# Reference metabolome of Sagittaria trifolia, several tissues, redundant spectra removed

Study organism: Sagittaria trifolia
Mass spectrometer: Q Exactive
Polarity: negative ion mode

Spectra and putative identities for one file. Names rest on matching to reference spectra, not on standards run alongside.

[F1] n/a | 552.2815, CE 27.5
59.014 100 C2H3O2-
71.014 49 C3H3O2-
89.024 75 C3H5O3-
101.024 50 C4H5O3-
113.025 27 C5H5O3-
119.035 29 C4H7O4-
141.017 17
161.046 19 C6H9O5-
179.056 44 C6H11O6-
509.274 46
Annotation: The ion is C28H42NO10-. Confidence 0.94.

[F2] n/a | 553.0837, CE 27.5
60.993 10 CHO3-
88.988 66 C2HO4-
151.004 7
178.998 3
243.030 5 C13H7O5-
255.030 13
271.025 29
300.027 69 C15H8O7-•
301.035 31 C15H9O7-
463.088 100 C21H19O12- loss of C2H2O4
Annotation: Likely formula C23H22O16 ([M-H]-, ion C23H21O16-). Confidence 0.73.

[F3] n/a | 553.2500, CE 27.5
59.014 100 C2H3O2-
71.014 54 C3H3O2-
85.030 9 C4H5O2-
89.024 67 C3H5O3-
96.960 7
101.024 25 C4H5O3-
113.025 22 C5H5O3-
119.035 34 C4H7O4-
179.056 27 C6H11O6-
493.231 13 C22H37O12- loss of C2H4O2
Annotation: The ion is C24H41O14-. Confidence 0.99.

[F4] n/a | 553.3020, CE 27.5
59.014 100 C2H3O2-
61.988 1
71.014 4
89.024 6 C3H5O3-
101.025 2
113.025 2
119.035 2
179.056 1
Annotation: Tentative composition C29H45O10-. Confidence 0.51.

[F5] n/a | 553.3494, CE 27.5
102.056 40 C4H8NO2-
115.076 11 C6H11O2-
128.035 56 C5H6NO3-
156.103 17 C8H14NO2-
158.119 18 C8H16NO2-
167.144 13 C11H19O-
211.134 14 C12H19O3-
229.145 8 C12H21O4-
424.307 14 C24H42NO5- loss of C5H7NO3
553.349 100 precursor
Annotation: Likely formula C29H50N2O8 ([M-H]-, ion C29H49N2O8-). Confidence 0.92.

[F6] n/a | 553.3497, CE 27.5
102.056 39 C4H8NO2-
127.113 8 C8H15O-
128.035 53 C5H6NO3-
167.144 16 C11H19O-
169.124 12 C10H17O2-
211.134 15 C12H19O3-
229.145 12 C12H21O4-
272.187 9 C14H26NO4-
424.307 11 C24H42NO5- loss of C5H7NO3
553.350 100 precursor
Annotation: Likely formula C29H50N2O8 ([M-H]-, ion C29H49N2O8-). Confidence 0.95.

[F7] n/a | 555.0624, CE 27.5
135.045 100 C8H7O2-
149.009 88 C4H5O6-
175.025 55 C6H7O6-
179.035 81 C9H7O4-
201.004 78 C7H5O7-
219.014 37 C7H7O8-
227.020 28 C9H7O7-
245.031 30 C9H9O8-
261.025 51 C9H9O9-
363.036 70 C16H11O10- loss of C6H8O7
Annotation: Formula only (level 4): C22H20O17, [M-H]-.

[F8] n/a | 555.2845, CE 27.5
71.014 6 C3H3O2-
79.957 9
80.965 58 HO3S-
94.981 12 CH3O3S-
134.976 5 C3H3O4S-
148.991 5 C4H5O4S-
152.986 5 C3H5O5S-
164.986 12 C4H5O5S-
225.007 15 C6H9O7S-
555.284 100 precursor
Annotation: The ion is C25H47O11S-. Likely class: Glycerolipids. Confidence 1.00.

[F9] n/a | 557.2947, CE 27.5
59.014 62 C2H3O2-
71.014 29 C3H3O2-
85.030 15 C4H5O2-
89.024 22 C3H5O3-
101.024 29 C4H5O3-
113.025 18 C5H5O3-
116.929 50
161.046 20 C6H9O5-
335.222 12
497.276 100 C26H41O9- loss of C2H4O2
Annotation: Likely formula C26H42O9 ([M+CH3COO]-, ion C28H45O11-). Confidence 0.94.

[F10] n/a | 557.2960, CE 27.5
59.014 62 C2H3O2-
61.988 16
71.014 5 C3H3O2-
101.025 4
219.175 17 C15H23O-
261.222 13 C18H29O-
273.222 4
291.233 4
335.223 100 C20H31O4-
352.220 4
Annotation: The ion is C28H45O11-. Likely class: Prenol lipids. Confidence 0.96.

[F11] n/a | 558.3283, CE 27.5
59.014 4 C2H3O2-
71.014 2
89.024 2
101.024 1
235.082 2
253.093 12 C9H17O8-
279.233 100 C18H31O2-
280.237 3
281.250 8 C18H33O2-
506.326 2
Annotation: Formula only (level 4): ion C28H48NO10-; adduct uncertain.

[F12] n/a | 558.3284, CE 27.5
59.014 3
61.988 3
71.014 2
89.024 2
101.024 2
235.082 2
253.093 14 C9H17O8-
279.233 100 C18H31O2-
280.236 2
281.250 2
Annotation: The ion is best explained as C28H48NO10-.

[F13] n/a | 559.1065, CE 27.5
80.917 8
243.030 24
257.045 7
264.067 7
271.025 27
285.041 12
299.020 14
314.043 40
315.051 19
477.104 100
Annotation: Not annotated.

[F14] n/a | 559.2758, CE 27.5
59.014 36 C2H3O2-
61.988 35
197.118 17 C11H17O3-
209.118 100 C12H17O3-
253.093 31 C9H17O8-
305.176 92 C18H25O4-
323.186 27 C18H27O5-
337.238 29
541.265 63 C27H41O11- loss of H2O
559.272 15 precursor
Annotation: The ion is C27H43O12-. Confidence 0.99.

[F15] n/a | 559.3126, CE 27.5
59.014 100 C2H3O2-
61.988 10
71.014 36 C3H3O2-
73.029 12 C3H5O2-
85.029 11 C4H5O2-
89.024 21 C3H5O3-
101.025 28 C4H5O3-
113.025 16 C5H5O3-
161.046 18 C6H9O5-
499.292 99 C26H43O9- loss of C2H4O2
Annotation: The ion is C28H47O11-. Likely class: Prenol lipids. Confidence 1.00.

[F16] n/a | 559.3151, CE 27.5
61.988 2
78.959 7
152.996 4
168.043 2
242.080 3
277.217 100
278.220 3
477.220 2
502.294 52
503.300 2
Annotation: Not annotated.

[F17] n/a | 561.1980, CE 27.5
59.014 100 C2H3O2-
71.014 37 C3H3O2-
73.030 52 C3H5O2-
89.024 45 C3H5O3-
101.024 56 C4H5O3-
149.045 30 C5H9O5-
281.082 22 C17H13O4-
309.077 53 C18H13O5-
324.101 27 C19H16O5-•
339.124 66 C20H19O5-
Annotation: The ion is C28H33O12-. Confidence 0.98.

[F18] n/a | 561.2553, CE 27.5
59.014 77 C2H3O2-
71.014 48 C3H3O2-
89.024 100 C3H5O3-
99.009 29 C4H3O3-
101.024 44 C4H5O3-
149.046 90 C5H9O5-
174.056 20
239.072 73 C15H11O3-
266.082 58
267.090 63
Annotation: The ion is C26H41O13-. Confidence 0.99.

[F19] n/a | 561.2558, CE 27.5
59.014 100 C2H3O2-
61.988 53
71.014 45 C3H3O2-
89.024 79 C3H5O3-
101.025 41 C4H5O3-
149.045 52 C5H9O5-
209.118 49 C12H17O3-
253.093 30 C9H17O8-
307.191 70 C18H27O4-
325.202 48 C18H29O5-
Annotation: Formula only (level 4): ion C26H41O13-; adduct uncertain.

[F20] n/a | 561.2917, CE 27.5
59.014 45 C2H3O2-
71.014 45 C3H3O2-
73.029 13 C3H5O2-
85.029 20 C4H5O2-
89.025 20 C3H5O3-
101.024 31 C4H5O3-
113.025 19 C5H5O3-
119.035 10 C4H7O4-
399.239 22 C21H35O7- loss of C6H10O5
561.292 100 precursor
Annotation: The ion is C27H45O12-. Confidence 0.99.

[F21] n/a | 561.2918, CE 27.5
59.014 100 C2H3O2-
71.014 27 C3H3O2-
89.024 29 C3H5O3-
153.092 30 C9H13O2-
171.103 38 C9H15O3-
209.118 64 C12H17O3-
253.093 32 C9H17O8-
307.192 84 C18H27O4-
325.202 56 C18H29O5-
543.281 29 C27H43O11- loss of H2O
Annotation: The ion is C27H45O12-. Confidence 1.00.

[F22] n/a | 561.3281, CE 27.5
59.014 100 C2H3O2-
61.988 2
71.014 7 C3H3O2-
85.030 3
89.024 6 C3H5O3-
101.024 6 C4H5O3-
113.025 3
119.035 3
161.046 2
501.307 23 C26H45O9- loss of C2H4O2
Annotation: The ion is C28H49O11-. Confidence 0.97.

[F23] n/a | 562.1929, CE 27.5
59.014 100 C2H3O2-
61.988 31
71.014 52 C3H3O2-
89.024 77 C3H5O3-
101.024 26 C4H5O3-
113.025 21 C5H5O3-
119.035 29 C4H7O4-
179.056 37 C6H11O6-
339.124 20 C20H19O5-
501.176 16 C26H29O10- loss of CH3NO2
Annotation: Tentative composition C27H32NO12-. Confidence 0.78.

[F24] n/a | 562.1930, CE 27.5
59.014 100 C2H3O2-
61.988 68
71.014 62 C3H3O2-
89.024 88 C3H5O3-
101.025 32 C4H5O3-
119.035 33 C4H7O4-
179.056 28 C6H11O6-
309.077 61 C18H13O5-
324.101 37 C19H16O5-•
339.124 88 C20H19O5-
Annotation: Tentative composition C27H32NO12-. Confidence 0.78.

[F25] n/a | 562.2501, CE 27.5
59.014 69 C2H3O2-
71.014 47 C3H3O2-
73.029 11 C3H5O2-
89.024 67 C3H5O3-
99.009 23 C4H3O3-
101.024 36 C4H5O3-
113.024 10 C5H5O3-
149.046 34 C5H9O5-
189.129 12 C13H17O-
519.245 100 C24H39O12- loss of HNCO
Annotation: Formula only (level 4): ion C25H40NO13-; adduct uncertain.

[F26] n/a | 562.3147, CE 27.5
61.988 5
78.959 7 O3P-
140.012 2
199.134 22 C11H19O3-
214.049 3
279.197 5 C17H27O3-
347.258 4
365.269 100 C22H37O4- loss of C5H12NO5P
366.273 5
562.315 28 precursor
Annotation: Likely formula C27H50NO9P ([M-H]-, ion C27H49NO9P-). Likely class: Glycerophospholipids. Confidence 0.97.

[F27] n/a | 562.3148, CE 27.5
78.959 33 O3P-
140.012 10 C2H7NO4P-
196.038 14 C5H11NO5P-
199.134 23 C11H19O3-
214.048 4
279.196 9 C17H27O3-
347.259 8 C22H35O3-
365.270 100 C22H37O4- loss of C5H12NO5P
366.272 6
562.315 69 precursor
Annotation: Likely formula C27H50NO9P ([M-H]-, ion C27H49NO9P-). Likely class: Glycerophospholipids. Confidence 0.97.

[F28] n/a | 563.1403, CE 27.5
117.035 8 C8H5O-
269.045 4 C15H9O5-
281.046 7 C16H9O5-
282.052 4
283.061 54 C16H11O5-
295.061 6 C17H11O5-
311.056 100 C17H11O6-
323.056 8 C18H11O6-
341.066 26 C18H13O7-
563.140 59 precursor
Annotation: Likely formula C26H28O14 ([M-H]-, ion C26H27O14-). Likely class: Flavonoids. Confidence 1.00.

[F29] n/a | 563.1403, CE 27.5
117.035 6 C8H5O-
161.024 4
269.045 4 C15H9O5-
281.045 7 C16H9O5-
283.061 54 C16H11O5-
295.061 6 C17H11O5-
311.056 100 C17H11O6-
323.056 9 C18H11O6-
341.066 26 C18H13O7-
563.140 69 precursor
Annotation: Likely formula C26H28O14 ([M-H]-, ion C26H27O14-). Likely class: Flavonoids. Confidence 1.00.

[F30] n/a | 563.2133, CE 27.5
59.014 100 C2H3O2-
71.014 36 C3H3O2-
73.029 71 C3H5O2-
83.014 17 C4H3O2-
89.024 14 C3H5O3-
101.024 53 C4H5O3-
113.025 28 C5H5O3-
161.046 13 C6H9O5-
341.139 52 C20H21O5-
503.193 19 C26H31O10- loss of C2H4O2
Annotation: The ion is C28H35O12-. Confidence 0.99.

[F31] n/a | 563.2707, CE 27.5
59.014 81 C2H3O2-
71.014 50 C3H3O2-
73.029 17 C3H5O2-
89.024 100 C3H5O3-
99.009 30 C4H3O3-
101.024 40 C4H5O3-
131.035 16 C5H7O4-
149.046 73 C5H9O5-
191.056 18 C7H11O6-
503.249 52 C24H39O11- loss of C2H4O2
Annotation: The ion is C26H43O13-. Confidence 0.99.

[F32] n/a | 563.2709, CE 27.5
59.014 96 C2H3O2-
61.988 27
71.014 49 C3H3O2-
89.024 100 C3H5O3-
99.009 32 C4H3O3-
101.024 47 C4H5O3-
149.046 91 C5H9O5-
311.056 28
351.098 27
503.192 39
Annotation: The ion is C26H43O13-. Confidence 0.99.

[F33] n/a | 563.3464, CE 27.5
78.959 33 O3P-
152.996 23 C3H6O5P-
168.043 4 C4H11NO4P-
171.007 5 C3H8O6P-
224.070 11 C7H15NO5P-
245.043 29
253.217 12
281.249 100 C18H33O2-
481.258 46
506.325 100 C25H49NO7P- loss of C2H3NO
Annotation: Likely formula C27H53N2O8P ([M-H]-, ion C27H52N2O8P-). Likely class: Glycerophospholipids. Confidence 0.93.
Structure candidates for C27H53N2O8P [M-H]-, most likely first: CCCCCCCCC=CCCCCCCCC(=O)OCC(COP(=O)(O)OCCN(C)C)OC(=O)NC (in silico), p=0.13; none of these, p=0.87

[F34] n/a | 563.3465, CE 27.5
78.959 5 O3P-
152.996 5 C3H6O5P-
168.043 1
242.080 2
281.249 100 C18H33O2-
282.252 3
499.869 1
506.325 50 C25H49NO7P- loss of C2H3NO
507.327 2
563.346 2 precursor
Annotation: Likely formula C27H53N2O8P ([M-H]-, ion C27H52N2O8P-). Likely class: Glycerophospholipids. Confidence 0.97.
Structure candidates for C27H53N2O8P [M-H]-, most likely first: CCCCCCCCC=CCCCCCCCC(=O)OCC(COP(=O)(O)OCCN(C)C)OC(=O)NC (in silico), p=0.13; none of these, p=0.87

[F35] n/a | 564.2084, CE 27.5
59.014 6 C2H3O2-
61.988 100
71.014 3
89.025 5 C3H5O3-
101.025 1
113.024 1
119.035 3
179.057 2
341.138 1
521.206 2
Annotation: Tentative composition C27H34NO12-. Confidence 0.87.

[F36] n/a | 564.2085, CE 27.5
59.014 1
71.014 1
89.024 1
135.045 2
147.033 2
162.056 100 C9H8NO2-
163.059 1
270.113 33 C16H16NO3-
564.209 19 precursor
Annotation: Likely formula C27H35NO12 ([M-H]-, ion C27H34NO12-). Likely class: Isoquinolines and derivatives. Confidence 0.99.

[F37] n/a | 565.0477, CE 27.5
78.959 100 O3P-
96.970 39 H2O4P-
111.020 8 C4H3N2O2-
138.980 4 C2H4O5P-
158.925 15
211.001 5 C5H8O7P-
241.012 8 C6H10O8P-
272.957 4 C5H7O9P2-
323.029 48 C9H12N2O9P-
565.048 22 precursor
Annotation: Uridine diphosphate glucose, C15H24N2O17P2, [M-H]-, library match (level 2). SMILES C(O)C1OC(OP(=O)(O)OP(=O)(O)OCC2OC(n3ccc(=O)[nH]c3=O)C(O)C2O)C(O)C(O)C1O Stereochemistry is not determined. Belongs to Nucleosides, nucleotides, and analogues / Pyrimidine nucleotides.

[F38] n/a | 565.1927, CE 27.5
59.014 45 C2H3O2-
71.014 20 C3H3O2-
89.024 19 C3H5O3-
136.017 14 C7H4O3-•
151.040 24 C8H7O3-
160.053 16 C10H8O2-•
233.082 15 C13H13O4-
355.119 31 C20H19O6-
385.129 13 C21H21O7- loss of C6H12O6
565.193 100 precursor
Annotation: Likely formula C27H34O13 ([M-H]-, ion C27H33O13-). Likely class: Lignan glycosides. Confidence 0.99.
